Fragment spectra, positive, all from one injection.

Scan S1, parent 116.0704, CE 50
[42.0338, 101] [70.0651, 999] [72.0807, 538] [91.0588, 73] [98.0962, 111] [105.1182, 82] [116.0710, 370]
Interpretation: C5H9NO2, seen as [M+H]+; assigned to Proline, O=C(O)C1CCCN1. Class: Carboxylic acids and derivatives. It comes off at 10.1 min.
Possible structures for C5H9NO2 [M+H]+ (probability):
- Proline, O=C(O)C1CCCN1: 93%
- other: 7%
Fragment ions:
- 116.0710: C5H10NO2+ (precursor)
- 72.0807: C4H10N+ loss of CO2
- 70.0651: C4H8N+ pyrrolinium (proline/pyrrolidine immonium)
- 42.0338: C2H4N+ loss of C3H6O2

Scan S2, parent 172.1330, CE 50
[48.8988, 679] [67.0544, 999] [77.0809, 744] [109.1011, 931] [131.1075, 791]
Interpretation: The ion is C9H18NO2+. It comes off at 10.1 min.
Fragment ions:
- 131.1075: C7H15O2+ loss of C2H3N
- 109.1011: C8H13+ loss of CH5NO2
- 67.0544: C5H7+

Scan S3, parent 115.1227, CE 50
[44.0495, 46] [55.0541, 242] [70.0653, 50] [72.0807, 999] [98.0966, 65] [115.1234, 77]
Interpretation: C6H15N2+; most likely C6H14N2 as [M+H]+. No structure assigned. It comes off at 10.1 min.
Possible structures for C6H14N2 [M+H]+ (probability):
- 2,4,5-trimethylimidazolidine, CC1NC(C)C(C)N1: 5%
- 2-methyl-1,3-diazepane, CC1NCCCCN1: 4%
- N'-ethenylbutane-1,4-diamine, C=CNCCCCN: 4%
- 2-(aziridin-1-yl)-2-methylpropan-1-amine, CC(C)(CN)N1CC1: 3%
- other: 84%
Fragment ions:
- 115.1234: C6H15N2+ (precursor)
- 98.0966: C6H12N+ loss of NH3
- 72.0807: C4H10N+ loss of C2H5N
- 70.0653: C4H8N+ loss of C2H7N
- 55.0541: C4H7+ loss of C2H8N2
- 44.0495: C2H6N+ loss of C4H9N

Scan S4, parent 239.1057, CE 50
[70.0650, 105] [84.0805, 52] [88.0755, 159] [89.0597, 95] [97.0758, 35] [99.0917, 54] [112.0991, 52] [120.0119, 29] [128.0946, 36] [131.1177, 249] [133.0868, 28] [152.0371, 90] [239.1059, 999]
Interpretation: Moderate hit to 4-(2-Hydroxyethyl)-1-piperazineethanesulfonic acid, O=S(=O)([O-])CCN1CC[NH+](CCO)CC1; C8H18N2O4S as [M+H]+. The formula is firmer than the structure. Compound class: Diazinanes. It comes off at 10.1 min.
Fragment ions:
- 239.1059: C8H19N2O4S+ (precursor)
- 152.0371: C4H10NO3S+ loss of C4H9NO
- 131.1177: C6H15N2O+
- 99.0917: C5H11N2+
- 97.0758: C5H9N2+
- 88.0755: C4H10NO+
- 84.0805: C5H10N+
- 70.0650: C4H8N+

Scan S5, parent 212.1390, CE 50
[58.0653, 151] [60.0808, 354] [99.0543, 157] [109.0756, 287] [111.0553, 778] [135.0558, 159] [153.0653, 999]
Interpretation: The ion is C10H18N3O2+. It comes off at 10.1 min.
Fragment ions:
- 153.0653: C7H9N2O2+ loss of C3H9N
- 135.0558: C7H7N2O+ loss of C3H11NO
- 111.0553: C5H7N2O+
- 109.0756: C6H9N2+
- 99.0543: C4H7N2O+
- 60.0808: C3H10N+
- 58.0653: C3H8N+

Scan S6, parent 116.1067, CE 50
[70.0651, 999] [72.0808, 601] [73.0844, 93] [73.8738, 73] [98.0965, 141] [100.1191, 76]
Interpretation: The ion is C6H14NO+. It comes off at 10.1 min.
Fragment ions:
- 98.0965: C6H12N+ loss of H2O
- 72.0808: C4H10N+ loss of C2H4O
- 70.0651: C4H8N+ loss of C2H6O

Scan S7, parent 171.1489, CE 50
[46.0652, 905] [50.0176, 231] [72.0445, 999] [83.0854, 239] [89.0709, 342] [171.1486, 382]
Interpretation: C9H18N2O, seen as [M+H]+; assigned to 3-Cyclohexyl-1,1-dimethylurea, CN(C)C(=O)NC1CCCCC1. Class: Organic carbonic acids and derivatives. It comes off at 10.1 min.
Possible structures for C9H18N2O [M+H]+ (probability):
- 3-Cyclohexyl-1,1-dimethylurea, CN(C)C(=O)NC1CCCCC1: 91%
- other: 9%
Fragment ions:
- 171.1486: C9H19N2O+ (precursor)
- 89.0709: C3H9N2O+ loss of C6H10
- 83.0854: C6H11+ (piece *C1CCCCC1)
- 72.0445: C3H6NO+ loss of C6H13N
- 46.0652: C2H8N+

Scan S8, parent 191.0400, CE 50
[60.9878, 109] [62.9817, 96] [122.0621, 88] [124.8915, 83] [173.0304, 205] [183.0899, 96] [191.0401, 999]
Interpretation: Unassigned. It comes off at 10.1 min.

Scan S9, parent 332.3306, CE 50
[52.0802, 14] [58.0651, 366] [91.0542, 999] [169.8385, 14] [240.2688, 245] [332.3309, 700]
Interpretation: The ion is C23H42N+. Class: Benzene and substituted derivatives. It comes off at 10.1 min.
Fragment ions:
- 332.3309: C23H42N+ (precursor)
- 240.2688: C16H34N+ loss of C7H8
- 91.0542: C7H7+
- 58.0651: C3H8N+

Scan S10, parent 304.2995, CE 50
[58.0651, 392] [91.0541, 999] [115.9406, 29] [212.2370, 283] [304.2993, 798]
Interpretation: [M]+ of C21H38N: Benzododecinium, CCCCCCCCCCCC[N+](C)(C)Cc1ccccc1, or an isomer much like it. Class: Benzene and substituted derivatives. It comes off at 10.1 min.
Possible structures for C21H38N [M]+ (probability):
- Benzododecinium, CCCCCCCCCCCC[N+](C)(C)Cc1ccccc1: 97%
- other: 3%
Fragment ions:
- 304.2993: C21H38N+ (precursor)
- 212.2370: C14H30N+ loss of C7H8
- 91.0541: C7H7+
- 58.0651: C3H8N+

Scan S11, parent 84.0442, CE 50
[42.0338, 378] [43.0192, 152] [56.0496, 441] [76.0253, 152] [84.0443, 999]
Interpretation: The ion is C4H6NO+. May be an in-source fragment. It comes off at 10.1 min.
Fragment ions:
- 84.0443: C4H6NO+ (precursor)
- 56.0496: C3H6N+ loss of CO
- 42.0338: C2H4N+ loss of C2H2O

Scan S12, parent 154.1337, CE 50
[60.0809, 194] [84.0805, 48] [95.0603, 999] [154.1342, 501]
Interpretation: The ion is C8H16N3+. May be an in-source fragment. It comes off at 10.1 min.
Fragment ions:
- 154.1342: C8H16N3+ (precursor)
- 95.0603: C5H7N2+ loss of C3H9N
- 84.0805: C5H10N+ loss of C3H6N2
- 60.0809: C3H10N+ loss of C5H6N2

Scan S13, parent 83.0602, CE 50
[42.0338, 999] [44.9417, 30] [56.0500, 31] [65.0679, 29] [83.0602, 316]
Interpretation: The ion is C4H7N2+. Class: Azoles. It comes off at 10.1 min.
Fragment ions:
- 83.0602: C4H7N2+ (precursor)
- 42.0338: C2H4N+ loss of C2H3N

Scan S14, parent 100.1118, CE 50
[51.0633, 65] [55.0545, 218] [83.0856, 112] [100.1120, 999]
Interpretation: The ion is C6H14N+. It comes off at 10.1 min.
Fragment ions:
- 100.1120: C6H14N+ (precursor)
- 83.0856: C6H11+ loss of NH3
- 55.0545: C4H7+ loss of C2H7N

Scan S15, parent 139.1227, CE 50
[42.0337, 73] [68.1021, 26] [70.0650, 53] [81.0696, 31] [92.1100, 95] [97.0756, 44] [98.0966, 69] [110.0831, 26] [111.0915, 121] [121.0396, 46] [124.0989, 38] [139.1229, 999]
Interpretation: The ion is C8H15N2+. It comes off at 10.1 min.
Fragment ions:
- 139.1229: C8H15N2+ (precursor)
- 111.0915: C6H11N2+ loss of C2H4
- 98.0966: C6H12N+ loss of C2H3N
- 97.0756: C5H9N2+ loss of C3H6
- 81.0696: C6H9+ loss of C2H6N2
- 70.0650: C4H8N+ loss of C4H7N
- 42.0337: C2H4N+ loss of C6H11N

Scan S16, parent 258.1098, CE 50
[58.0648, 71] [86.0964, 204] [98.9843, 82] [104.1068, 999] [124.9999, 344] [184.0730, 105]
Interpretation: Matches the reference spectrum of Glycero-3-phosphocholine. Formula C8H21NO6P, ion [M]+, structure C[N+](C)(C)CCOP(=O)(O)OCC(O)CO. Belongs to Glycerophospholipids. It comes off at 10.1 min.
Fragment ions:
- 184.0730: C5H15NO4P+ loss of C3H6O2
- 124.9999: C2H6O4P+
- 104.1068: C5H14NO+
- 98.9843: H4O4P+
- 86.0964: C5H12N+

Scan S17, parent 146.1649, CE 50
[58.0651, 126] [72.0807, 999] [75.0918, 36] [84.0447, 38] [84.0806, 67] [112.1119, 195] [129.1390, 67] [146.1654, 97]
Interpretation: [M+H]+ of spermidine (C7H19N3); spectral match. NCCCCNCCCN Stereochemistry is not determined. Compound class: Organic nitrogen compounds > Organonitrogen compounds. It comes off at 10.1 min.
Fragment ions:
- 146.1654: C7H20N3+ (precursor)
- 129.1390: C7H17N2+ loss of NH3
- 75.0918: C3H11N2+ loss of C4H9N
- 72.0807: C4H10N+ (piece *CCCCN)
- 58.0651: C3H8N+ loss of C4H12N2

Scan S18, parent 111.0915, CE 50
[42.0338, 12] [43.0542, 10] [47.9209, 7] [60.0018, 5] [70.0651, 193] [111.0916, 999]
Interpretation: The ion is C6H11N2+. It comes off at 10.1 min.
Fragment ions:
- 111.0916: C6H11N2+ (precursor)
- 70.0651: C4H8N+ loss of C2H3N
- 43.0542: C3H7+ loss of C3H4N2
- 42.0338: C2H4N+ loss of C4H7N

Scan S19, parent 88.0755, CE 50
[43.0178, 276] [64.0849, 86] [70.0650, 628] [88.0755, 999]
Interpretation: The ion is C4H10NO+. May be an in-source fragment. It comes off at 10.1 min.
Fragment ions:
- 88.0755: C4H10NO+ (precursor)
- 70.0650: C4H8N+ loss of H2O
- 43.0178: C2H3O+ loss of C2H7N

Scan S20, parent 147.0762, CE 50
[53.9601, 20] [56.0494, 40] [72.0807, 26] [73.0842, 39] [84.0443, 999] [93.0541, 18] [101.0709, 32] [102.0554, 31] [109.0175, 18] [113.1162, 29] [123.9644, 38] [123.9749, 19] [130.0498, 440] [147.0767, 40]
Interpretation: Neutral formula C5H10N2O3 ([M+H]+); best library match Glutamine, SMILES N=C(O)CCC(N)C(=O)O. Belongs to Organic acids and derivatives > Carboxylic acids and derivatives. It comes off at 10.2 min.
Fragment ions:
- 147.0767: C5H11N2O3+ (precursor)
- 130.0498: C5H8NO3+ loss of NH3
- 102.0554: C4H8NO2+ loss of CH3NO
- 101.0709: C4H9N2O+ loss of CH2O2
- 84.0443: C4H6NO+ loss of CH5NO2
- 56.0494: C3H6N+ loss of C2H5NO3

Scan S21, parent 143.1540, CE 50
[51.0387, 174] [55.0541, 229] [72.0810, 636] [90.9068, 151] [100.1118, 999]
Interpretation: The ion is C8H19N2+. It comes off at 10.1 min.
Fragment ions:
- 100.1118: C6H14N+ loss of C2H5N
- 72.0810: C4H10N+ loss of C4H9N
- 55.0541: C4H7+ loss of C4H12N2

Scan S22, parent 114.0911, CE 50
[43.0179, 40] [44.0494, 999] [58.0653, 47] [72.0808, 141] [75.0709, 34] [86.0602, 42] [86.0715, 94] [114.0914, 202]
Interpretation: The ion is C6H12NO+. It comes off at 10.1 min.
Fragment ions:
- 114.0914: C6H12NO+ (precursor)
- 86.0602: C4H8NO+ loss of C2H4
- 72.0808: C4H10N+ loss of C2H2O
- 58.0653: C3H8N+ loss of C3H4O
- 44.0494: C2H6N+ loss of C4H6O

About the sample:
Mass spectrometer: Thermo Orbitrap Exploris 240
Run type: pooled QC
Run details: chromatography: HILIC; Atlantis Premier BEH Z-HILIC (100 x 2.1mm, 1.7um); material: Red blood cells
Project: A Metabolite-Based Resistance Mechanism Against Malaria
